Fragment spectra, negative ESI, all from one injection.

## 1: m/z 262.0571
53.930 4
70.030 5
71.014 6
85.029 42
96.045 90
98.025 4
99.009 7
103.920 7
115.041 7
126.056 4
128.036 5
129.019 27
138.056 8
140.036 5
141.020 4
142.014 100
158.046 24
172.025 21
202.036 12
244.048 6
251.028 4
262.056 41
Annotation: The ion is C9H12NO8-. Estimated probability 0.99. Eluted at 65 s. Collision energy 30.
Annotated peaks: 70.030 C3H4NO-; 71.014 C3H3O2-; 85.029 C4H5O2-; 96.045 C5H6NO-; 98.025 C4H4NO2-; 99.009 C4H3O3-; 115.041 C5H7O3-; 126.056 C6H8NO2-; 128.036 C5H6NO3-; 129.019 C5H5O4-; 138.056 C7H8NO2-; 140.036 C6H6NO3-; 142.014 C5H4NO4-; 158.046 C6H8NO4-; 172.025 C6H6NO5- (C3H6O3 lost); 202.036 C7H8NO6- (C2H4O2 lost); 262.056 C9H12NO8- (precursor)

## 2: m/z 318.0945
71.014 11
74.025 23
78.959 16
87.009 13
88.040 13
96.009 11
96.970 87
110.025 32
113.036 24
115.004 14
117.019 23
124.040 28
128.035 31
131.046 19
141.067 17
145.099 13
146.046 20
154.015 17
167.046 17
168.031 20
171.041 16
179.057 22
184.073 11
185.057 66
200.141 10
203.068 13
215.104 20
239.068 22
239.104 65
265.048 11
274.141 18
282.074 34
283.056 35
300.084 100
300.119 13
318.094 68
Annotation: The ion is C11H16N3O8-. Estimated probability 0.99. Eluted at 57 s. Collision energy 30.
Annotated peaks: 71.014 C3H3O2-; 74.025 C2H4NO2-; 87.009 C3H3O3-; 88.040 C3H6NO2-; 96.009 C4H2NO2-; 110.025 C5H4NO2-; 113.036 C4H5N2O2-; 115.004 C4H3O4-; 117.019 C4H5O4-; 124.040 C6H6NO2-; 128.035 C5H6NO3-; 131.046 C4H7N2O3-; 141.067 C6H9N2O2-; 145.099 C6H13N2O2-; 146.046 C5H8NO4-; 154.015 C6H4NO4-; 167.046 C7H7N2O3-; 168.031 C7H6NO4-; 171.041 C6H7N2O4-; 179.057 C6H11O6-; 184.073 C7H10N3O3-; 185.057 C7H9N2O4-; 203.068 C7H11N2O5-; 215.104 C9H15N2O4-; 239.068 C10H11N2O5- (CH5NO3 lost); 282.074 C11H12N3O6- (2 H2O lost); 300.084 C11H14N3O7- (H2O lost); 318.094 C11H16N3O8- (precursor)

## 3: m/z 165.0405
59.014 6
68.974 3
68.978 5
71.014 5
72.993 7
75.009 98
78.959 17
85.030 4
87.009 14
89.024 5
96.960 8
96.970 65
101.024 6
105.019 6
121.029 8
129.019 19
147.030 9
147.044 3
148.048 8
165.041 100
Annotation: The ion is C5H9O6-. Estimated probability 1.00. Eluted at 64 s. Collision energy 30.
Annotated peaks: 59.014 C2H3O2-; 71.014 C3H3O2- (C2H6O4 lost); 72.993 C2HO3- (C3H8O3 lost); 75.009 C2H3O3- (C3H6O3 lost); 87.009 C3H3O3- (C2H6O3 lost); 89.024 C3H5O3- (C2H4O3 lost); 101.024 C4H5O3- (CH2O2 + H2O lost); 105.019 C3H5O4- (C2H4O2 lost); 129.019 C5H5O4- (2 H2O lost); 147.030 C5H7O5- (H2O lost); 165.041 C5H9O6- (precursor)

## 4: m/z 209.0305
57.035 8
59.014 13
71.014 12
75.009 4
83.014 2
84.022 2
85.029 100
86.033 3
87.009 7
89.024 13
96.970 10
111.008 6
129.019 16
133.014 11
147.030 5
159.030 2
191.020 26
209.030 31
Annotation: Mucic acid, C6H10O8, [M-H]-, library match (level 2). SMILES O=C(O)C(O)C(O)C(O)C(O)C(=O)O A positional isomer or stereoisomer could give the same spectrum. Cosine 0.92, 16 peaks. Eluted at 63 s. Collision energy 30.
Annotated peaks: 57.035 C3H5O-; 59.014 C2H3O2- acetate or sugar cross-ring ion; 71.014 C3H3O2-; 75.009 C2H3O3-; 83.014 C4H3O2-; 85.029 C4H5O2-; 87.009 C3H3O3-; 89.024 C3H5O3-; 129.019 C5H5O4- (CH4O4 lost); 133.014 C4H5O5- (*C(O)C(O)C(O)C(=O)O); 147.030 C5H7O5- (CH2O3 lost); 191.020 C6H7O7- (H2O lost); 209.030 C6H9O8- (precursor)

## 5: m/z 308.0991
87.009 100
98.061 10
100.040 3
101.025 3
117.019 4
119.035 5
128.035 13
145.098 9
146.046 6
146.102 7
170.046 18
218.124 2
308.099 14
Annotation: [M-H]- of N-acetylneuraminate (C11H19NO9); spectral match. CC(=O)NC1C(O)CC(O)(C(=O)O)OC1C(O)C(O)CO Ambiguous: Aceneuramic acid (CC(=O)NC(C(O)CC(=O)C(=O)O)C(O)C(O)C(O)CO) fits too. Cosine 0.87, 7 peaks. Eluted at 64 s. Collision energy 30.
Annotated peaks: 87.009 C3H3O3-; 98.061 C5H8NO-; 100.040 C4H6NO2-; 101.025 C4H5O3-; 119.035 C4H7O4-; 170.046 C7H8NO4-; 308.099 C11H18NO9- (precursor)

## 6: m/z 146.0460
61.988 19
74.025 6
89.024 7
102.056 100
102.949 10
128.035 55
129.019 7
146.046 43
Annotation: The ion is C5H8NO4-. Estimated probability 1.00. Eluted at 63 s. Collision energy 30.
Annotated peaks: 74.025 C2H4NO2- (C3H4O2 lost); 89.024 C3H5O3- (C2H3NO lost); 102.056 C4H8NO2- (CO2 lost); 128.035 C5H6NO3- (H2O lost); 129.019 C5H5O4- (NH3 lost); 146.046 C5H8NO4- (precursor)

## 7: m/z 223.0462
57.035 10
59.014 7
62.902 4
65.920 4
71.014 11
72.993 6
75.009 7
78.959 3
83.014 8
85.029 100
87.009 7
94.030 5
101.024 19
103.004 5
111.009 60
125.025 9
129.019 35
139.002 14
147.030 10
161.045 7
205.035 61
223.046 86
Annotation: The ion is C7H11O8-. Estimated probability 1.00. Eluted at 65 s. Collision energy 30.
Annotated peaks: 57.035 C3H5O-; 59.014 C2H3O2-; 71.014 C3H3O2-; 72.993 C2HO3-; 75.009 C2H3O3-; 83.014 C4H3O2-; 85.029 C4H5O2-; 87.009 C3H3O3-; 101.024 C4H5O3-; 103.004 C3H3O4-; 111.009 C5H3O3-; 125.025 C6H5O3- (CH6O5 lost); 129.019 C5H5O4- (C2H6O4 lost); 147.030 C5H7O5- (C2H4O3 lost); 161.045 C6H9O5- (CH2O3 lost); 205.035 C7H9O7- (H2O lost); 223.046 C7H11O8- (precursor)

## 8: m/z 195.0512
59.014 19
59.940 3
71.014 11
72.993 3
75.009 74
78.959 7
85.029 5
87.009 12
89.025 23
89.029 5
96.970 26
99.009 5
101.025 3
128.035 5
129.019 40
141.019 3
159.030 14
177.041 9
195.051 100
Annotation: [M-H]- of C6H12O7. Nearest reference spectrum Gluconic acid, O=C(O)C(O)C(O)C(O)C(O)CO; the fit is partial, so an isomer is as likely. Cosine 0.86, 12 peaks. Eluted at 63 s. Collision energy 30.
Annotated peaks: 59.014 C2H3O2-; 71.014 C3H3O2-; 72.993 C2HO3-; 75.009 C2H3O3-; 85.029 C4H5O2-; 87.009 C3H3O3-; 89.025 C3H5O3-; 99.009 C4H3O3- (C2H8O4 lost); 101.025 C4H5O3- (C2H6O4 lost); 129.019 C5H5O4- (CH6O3 lost); 159.030 C6H7O5- (2 H2O lost); 177.041 C6H9O6- (H2O lost); 195.051 C6H11O7- (precursor)

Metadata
Acquired on: Thermo Scientific Q Exactive Plus
